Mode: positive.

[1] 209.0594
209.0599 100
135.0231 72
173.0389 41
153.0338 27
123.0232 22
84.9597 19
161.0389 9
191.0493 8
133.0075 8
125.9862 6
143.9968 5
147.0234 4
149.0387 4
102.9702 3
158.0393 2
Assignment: Precursor ion composition C14H9O2+; no structure assigned. It comes off at 3.5 min.

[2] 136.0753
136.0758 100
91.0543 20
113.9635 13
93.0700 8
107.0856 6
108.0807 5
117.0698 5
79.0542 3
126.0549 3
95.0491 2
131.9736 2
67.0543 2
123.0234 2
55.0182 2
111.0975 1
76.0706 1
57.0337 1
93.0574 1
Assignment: Composition C8H10NO+; not identified further. (p = 1.00). It comes off at 3.7 min.
Peak formulas, by exact mass: 136.0758 precursor | 108.0807 C7H10N+ | 95.0491 C6H7O+ | 93.0700 C7H9+ | 91.0543 C7H7+ | 79.0542 C6H7+ | 67.0543 C5H7+ | 57.0337 C3H5O+ | 55.0182 C3H3O+

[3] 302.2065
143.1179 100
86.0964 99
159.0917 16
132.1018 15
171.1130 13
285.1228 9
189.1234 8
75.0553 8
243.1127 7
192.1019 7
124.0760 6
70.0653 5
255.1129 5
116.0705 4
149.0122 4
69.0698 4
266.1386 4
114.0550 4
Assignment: C14H28N3O4+; most likely C14H27N3O4 as [M+H]+. No structure assigned. (p = 0.98). It comes off at 3.2 min.
Peak formulas, by exact mass: 192.1019 C11H14NO2+ | 189.1234 C8H17N2O3+ | 171.1130 C8H15N2O2+ | 159.0917 C10H11N2+ | 143.1179 C7H15N2O+ | 132.1018 C6H14NO2+ | 124.0760 C7H10NO+ | 116.0705 C5H10NO2+ | 86.0964 C5H12N+ | 75.0553 C2H7N2O+ | 70.0653 C4H8N+ | 69.0698 C5H9+
Chance of each structure for C14H27N3O4 [M+H]+: CC(C)CC(N)C(=O)NCC(=O)NC(CC(C)C)C(=O)O 0.13 | Leu-Gly-Ile, CCC(C)C(NC(=O)CNC(=O)C(N)CC(C)C)C(=O)O 0.08 | Ile-Gly-Leu, CCC(C)C(N)C(=O)NCC(=O)NC(CC(C)C)C(=O)O 0.07 | Ile-Gly-Ile, CCC(C)C(N)C(=O)NCC(=O)NC(C(=O)O)C(C)CC 0.05 | other 0.67

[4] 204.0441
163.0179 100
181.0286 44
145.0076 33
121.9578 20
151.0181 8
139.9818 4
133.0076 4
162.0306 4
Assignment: Unassigned. It comes off at 4.0 min.

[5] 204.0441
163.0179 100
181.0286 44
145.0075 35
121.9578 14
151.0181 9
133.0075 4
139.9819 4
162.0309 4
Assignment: Composition C14H6NO+; not identified further. Possibly formed in the source. (p = 0.98). It comes off at 3.4 min.

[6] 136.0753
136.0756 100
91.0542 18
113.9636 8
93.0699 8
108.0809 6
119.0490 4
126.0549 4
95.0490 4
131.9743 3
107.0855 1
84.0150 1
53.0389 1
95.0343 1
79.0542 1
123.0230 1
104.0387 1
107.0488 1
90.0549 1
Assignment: Composition C8H10NO+; not identified further. Possibly formed in the source. (p = 1.00). It comes off at 3.4 min.
Peak formulas, by exact mass: 136.0756 precursor | 119.0490 C8H7O+ | 108.0809 C7H10N+ | 107.0488 C7H7O+ | 95.0490 C6H7O+ | 93.0699 C7H9+ | 91.0542 C7H7+ | 79.0542 C6H7+ | 53.0389 C4H5+

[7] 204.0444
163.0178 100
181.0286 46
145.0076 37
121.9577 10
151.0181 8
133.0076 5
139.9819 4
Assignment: No annotation. It comes off at 2.8 min.

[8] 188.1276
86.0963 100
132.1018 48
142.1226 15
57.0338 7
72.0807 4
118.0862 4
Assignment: C9H18NO3+; most likely C9H17NO3 as [M+H]+. No structure assigned. (p = 0.97). It comes off at 3.8 min.
Peak formulas, by exact mass: 142.1226 C8H16NO+ | 132.1018 C6H14NO2+ | 86.0963 C5H12N+ | 72.0807 C4H10N+ | 57.0338 C3H5O+

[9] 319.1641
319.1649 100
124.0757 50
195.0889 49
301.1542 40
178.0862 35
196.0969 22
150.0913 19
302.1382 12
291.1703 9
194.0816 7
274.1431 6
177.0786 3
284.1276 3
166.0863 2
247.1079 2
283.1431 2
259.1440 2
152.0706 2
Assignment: Composition C17H23N2O4+; not identified further. (p = 0.98). It comes off at 3.6 min.
Peak formulas, by exact mass: 319.1649 precursor | 302.1382 C17H20NO4+ | 301.1542 C17H21N2O3+ | 291.1703 C16H23N2O3+ | 284.1276 C17H18NO3+ | 274.1431 C16H20NO3+ | 247.1079 C13H15N2O3+ | 196.0969 C10H14NO3+ | 195.0889 C10H13NO3+• | 194.0816 C10H12NO3+ | 178.0862 C10H12NO2+ | 166.0863 C9H12NO2+ | 150.0913 C9H12NO+ | 124.0757 C7H10NO+

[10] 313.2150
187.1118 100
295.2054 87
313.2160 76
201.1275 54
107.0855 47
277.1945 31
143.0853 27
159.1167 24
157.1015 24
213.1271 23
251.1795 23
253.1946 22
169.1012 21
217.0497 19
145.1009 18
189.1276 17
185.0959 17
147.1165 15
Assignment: Composition C21H29O2+; not identified further. (p = 1.00). It comes off at 3.7 min.
Peak formulas, by exact mass: 313.2160 precursor | 295.2054 C21H27O+ | 277.1945 C21H25+ | 253.1946 C19H25+ | 251.1795 C19H23+ | 213.1271 C15H17O+ | 201.1275 C14H17O+ | 189.1276 C13H17O+ | 187.1118 C13H15O+ | 185.0959 C13H13O+ | 169.1012 C13H13+ | 159.1167 C12H15+ | 157.1015 C12H13+ | 147.1165 C11H15+ | 145.1009 C11H13+ | 143.0853 C11H11+ | 107.0855 C8H11+

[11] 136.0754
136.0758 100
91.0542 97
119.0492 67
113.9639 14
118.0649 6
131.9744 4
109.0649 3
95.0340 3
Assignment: Composition C8H10NO+; not identified further. (p = 1.00). It comes off at 3.1 min.
Peak formulas, by exact mass: 136.0758 precursor | 119.0492 C8H7O+ | 118.0649 C8H8N+ | 91.0542 C7H7+

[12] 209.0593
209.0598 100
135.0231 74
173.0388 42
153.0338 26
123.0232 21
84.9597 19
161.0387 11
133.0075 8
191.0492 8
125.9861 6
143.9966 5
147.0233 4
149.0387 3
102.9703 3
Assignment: Formula only (level 4): ion C14H9O2+; adduct uncertain. It comes off at 3.4 min.

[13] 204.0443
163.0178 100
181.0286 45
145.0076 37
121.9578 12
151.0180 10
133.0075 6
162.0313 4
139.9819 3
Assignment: Not annotated. It comes off at 3.1 min.

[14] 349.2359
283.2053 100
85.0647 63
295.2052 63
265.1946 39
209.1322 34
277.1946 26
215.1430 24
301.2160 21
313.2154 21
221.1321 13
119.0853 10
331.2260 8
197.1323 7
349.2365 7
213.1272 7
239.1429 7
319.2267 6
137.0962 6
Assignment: Composition C21H33O4+; not identified further. (p = 0.99). It comes off at 3.5 min.
Peak formulas, by exact mass: 349.2365 precursor | 331.2260 C21H31O3+ | 319.2267 C20H31O3+ | 313.2154 C21H29O2+ | 301.2160 C20H29O2+ | 295.2052 C21H27O+ | 283.2053 C20H27O+ | 277.1946 C21H25+ | 265.1946 C20H25+ | 215.1430 C15H19O+ | 137.0962 C9H13O+ | 119.0853 C9H11+ | 85.0647 C5H9O+

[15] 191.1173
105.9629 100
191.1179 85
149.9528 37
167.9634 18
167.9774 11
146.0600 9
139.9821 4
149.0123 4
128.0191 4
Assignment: No annotation. It comes off at 3.3 min.

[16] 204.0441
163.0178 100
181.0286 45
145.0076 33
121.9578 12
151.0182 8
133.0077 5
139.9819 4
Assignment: Unassigned. It comes off at 3.2 min.

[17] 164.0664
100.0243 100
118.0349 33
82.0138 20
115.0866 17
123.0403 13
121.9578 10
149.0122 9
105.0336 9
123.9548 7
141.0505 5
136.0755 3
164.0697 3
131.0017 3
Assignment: Unassigned. It comes off at 3.8 min.

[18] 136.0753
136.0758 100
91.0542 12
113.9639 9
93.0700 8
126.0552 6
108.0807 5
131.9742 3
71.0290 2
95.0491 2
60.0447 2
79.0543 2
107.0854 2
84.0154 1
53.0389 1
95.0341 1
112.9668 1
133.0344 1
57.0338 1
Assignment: Composition C8H10NO+; not identified further. (p = 1.00). It comes off at 3.9 min.
Peak formulas, by exact mass: 136.0758 precursor | 108.0807 C7H10N+ | 95.0491 C6H7O+ | 93.0700 C7H9+ | 91.0542 C7H7+ | 79.0543 C6H7+ | 60.0447 C2H6NO+ | 57.0338 C3H5O+ | 53.0389 C4H5+

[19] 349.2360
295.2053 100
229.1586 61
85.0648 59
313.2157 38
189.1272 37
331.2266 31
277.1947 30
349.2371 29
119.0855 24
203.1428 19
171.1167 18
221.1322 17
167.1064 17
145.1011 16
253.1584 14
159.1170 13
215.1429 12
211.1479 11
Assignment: Composition C21H33O4+; not identified further. (p = 1.00). It comes off at 4.0 min.
Peak formulas, by exact mass: 349.2371 precursor | 331.2266 C21H31O3+ | 313.2157 C21H29O2+ | 295.2053 C21H27O+ | 277.1947 C21H25+ | 253.1584 C18H21O+ | 229.1586 C16H21O+ | 215.1429 C15H19O+ | 203.1428 C14H19O+ | 189.1272 C13H17O+ | 171.1167 C13H15+ | 167.1064 C10H15O2+ | 159.1170 C12H15+ | 145.1011 C11H13+ | 119.0855 C9H11+ | 85.0648 C5H9O+

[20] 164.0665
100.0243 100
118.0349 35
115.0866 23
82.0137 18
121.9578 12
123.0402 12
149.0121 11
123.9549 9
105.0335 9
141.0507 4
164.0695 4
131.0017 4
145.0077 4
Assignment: Unassigned. It comes off at 3.2 min.

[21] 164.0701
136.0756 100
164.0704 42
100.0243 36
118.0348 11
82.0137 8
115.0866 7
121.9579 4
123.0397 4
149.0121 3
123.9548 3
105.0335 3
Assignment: Composition C9H10NO2+; not identified further. Another ion of the same compound would help confirm this. (p = 0.98). It comes off at 3.4 min.
Peak formulas, by exact mass: 164.0704 precursor | 136.0756 C8H10NO+

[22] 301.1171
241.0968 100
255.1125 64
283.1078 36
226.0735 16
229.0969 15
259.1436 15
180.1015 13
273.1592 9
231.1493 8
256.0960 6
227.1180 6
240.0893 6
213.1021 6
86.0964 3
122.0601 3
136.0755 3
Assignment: C16H17N2O4+; most likely C16H16N2O4 as [M+H]+. No structure assigned. (p = 0.89). It comes off at 3.6 min.
Peak formulas, by exact mass: 283.1078 C16H15N2O3+ | 256.0960 C15H14NO3+ | 255.1125 C15H15N2O2+ | 241.0968 C14H13N2O2+ | 229.0969 C13H13N2O2+ | 227.1180 C14H15N2O+ | 226.0735 C13H10N2O2+• | 213.1021 C13H13N2O+ | 180.1015 C10H14NO2+
Chance of each structure for C16H16N2O4 [M+H]+: C=CC1=C(C)C(=CC2=NC(=O)C(CCC(=O)O)=C2C)NC1=O 0.10 | other 0.90

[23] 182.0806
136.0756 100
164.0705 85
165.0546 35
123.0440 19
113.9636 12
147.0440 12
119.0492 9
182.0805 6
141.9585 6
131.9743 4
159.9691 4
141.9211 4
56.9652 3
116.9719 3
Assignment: [M+H]+ of C9H11NO3. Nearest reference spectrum Tyrosine, NC(Cc1ccc(O)cc1)C(=O)O; the fit is partial, so an isomer is as likely. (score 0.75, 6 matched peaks). It comes off at 3.4 min.
Peak formulas, by exact mass: 182.0805 precursor | 165.0546 C9H9O3+ | 147.0440 C9H7O2+ | 136.0756 C8H10NO+ | 123.0440 C7H7O2+ | 119.0492 C8H7O+

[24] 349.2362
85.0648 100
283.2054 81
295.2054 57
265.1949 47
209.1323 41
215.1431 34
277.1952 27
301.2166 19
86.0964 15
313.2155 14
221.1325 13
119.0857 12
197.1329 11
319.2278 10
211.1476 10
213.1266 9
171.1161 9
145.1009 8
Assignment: Formula only (level 4): C21H32O4, [M+H]+. It comes off at 3.3 min.
Peak formulas, by exact mass: 313.2155 C21H29O2+ | 301.2166 C20H29O2+ | 295.2054 C21H27O+ | 283.2054 C20H27O+ | 277.1952 C21H25+ | 265.1949 C20H25+ | 215.1431 C15H19O+ | 171.1161 C13H15+ | 145.1009 C11H13+ | 119.0857 C9H11+ | 85.0648 C5H9O+

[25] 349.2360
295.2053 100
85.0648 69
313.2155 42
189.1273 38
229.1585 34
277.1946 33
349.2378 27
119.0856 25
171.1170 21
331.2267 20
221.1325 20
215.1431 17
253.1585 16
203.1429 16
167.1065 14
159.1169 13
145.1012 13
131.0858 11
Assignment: Composition C21H33O4+; not identified further. (p = 1.00). It comes off at 3.9 min.
Peak formulas, by exact mass: 349.2378 precursor | 331.2267 C21H31O3+ | 313.2155 C21H29O2+ | 295.2053 C21H27O+ | 277.1946 C21H25+ | 253.1585 C18H21O+ | 229.1585 C16H21O+ | 215.1431 C15H19O+ | 203.1429 C14H19O+ | 189.1273 C13H17O+ | 171.1170 C13H15+ | 167.1065 C10H15O2+ | 159.1169 C12H15+ | 145.1012 C11H13+ | 131.0858 C10H11+ | 119.0856 C9H11+ | 85.0648 C5H9O+

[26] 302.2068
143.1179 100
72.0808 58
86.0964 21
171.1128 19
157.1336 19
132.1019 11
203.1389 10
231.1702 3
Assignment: C14H28N3O4+; most likely C14H27N3O4 as [M+H]+. No structure assigned. (p = 0.99). It comes off at 3.0 min.
Peak formulas, by exact mass: 203.1389 C9H19N2O3+ | 171.1128 C8H15N2O2+ | 157.1336 C8H17N2O+ | 143.1179 C7H15N2O+ | 132.1019 C6H14NO2+ | 86.0964 C5H12N+ | 72.0808 C4H10N+
Chance of each structure for C14H27N3O4 [M+H]+: Ala-Val-Ile, CCC(C)C(NC(=O)C(NC(=O)C(C)N)C(C)C)C(=O)O 0.18 | Ala-Val-Leu, CC(C)CC(NC(=O)C(NC(=O)C(C)N)C(C)C)C(=O)O 0.12 | other 0.70

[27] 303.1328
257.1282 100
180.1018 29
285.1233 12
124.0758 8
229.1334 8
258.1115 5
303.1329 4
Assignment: Composition C16H19N2O4+; not identified further. (p = 0.99). It comes off at 3.9 min.
Peak formulas, by exact mass: 303.1329 precursor | 285.1233 C16H17N2O3+ | 258.1115 C15H16NO3+ | 257.1282 C15H17N2O2+ | 229.1334 C14H17N2O+ | 180.1018 C10H14NO2+ | 124.0758 C7H10NO+

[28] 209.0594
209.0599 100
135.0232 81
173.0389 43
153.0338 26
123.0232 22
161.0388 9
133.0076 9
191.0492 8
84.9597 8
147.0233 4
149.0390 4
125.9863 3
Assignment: The ion is best explained as C14H9O2+. It comes off at 2.9 min.

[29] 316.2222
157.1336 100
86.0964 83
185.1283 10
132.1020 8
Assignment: C15H30N3O4+; most likely C15H29N3O4 as [M+H]+. No structure assigned. (p = 0.99). It comes off at 3.2 min.
Peak formulas, by exact mass: 185.1283 C9H17N2O2+ | 157.1336 C8H17N2O+ | 132.1020 C6H14NO2+ | 86.0964 C5H12N+
Chance of each structure for C15H29N3O4 [M+H]+: Ala-Ile-Ile, CCC(C)C(NC(=O)C(NC(=O)C(C)N)C(C)CC)C(=O)O 0.08 | Ala-Ile-Leu, CCC(C)C(NC(=O)C(C)N)C(=O)NC(CC(C)C)C(=O)O 0.06 | Ala-Leu-Ile, CCC(C)C(NC(=O)C(CC(C)C)NC(=O)C(C)N)C(=O)O 0.05 | Ala-Leu-Leu, CC(C)CC(NC(=O)C(CC(C)C)NC(=O)C(C)N)C(=O)O 0.03 | other 0.78

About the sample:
Sample origin: Canis lupus
Instrument: Q Exactive
Preparation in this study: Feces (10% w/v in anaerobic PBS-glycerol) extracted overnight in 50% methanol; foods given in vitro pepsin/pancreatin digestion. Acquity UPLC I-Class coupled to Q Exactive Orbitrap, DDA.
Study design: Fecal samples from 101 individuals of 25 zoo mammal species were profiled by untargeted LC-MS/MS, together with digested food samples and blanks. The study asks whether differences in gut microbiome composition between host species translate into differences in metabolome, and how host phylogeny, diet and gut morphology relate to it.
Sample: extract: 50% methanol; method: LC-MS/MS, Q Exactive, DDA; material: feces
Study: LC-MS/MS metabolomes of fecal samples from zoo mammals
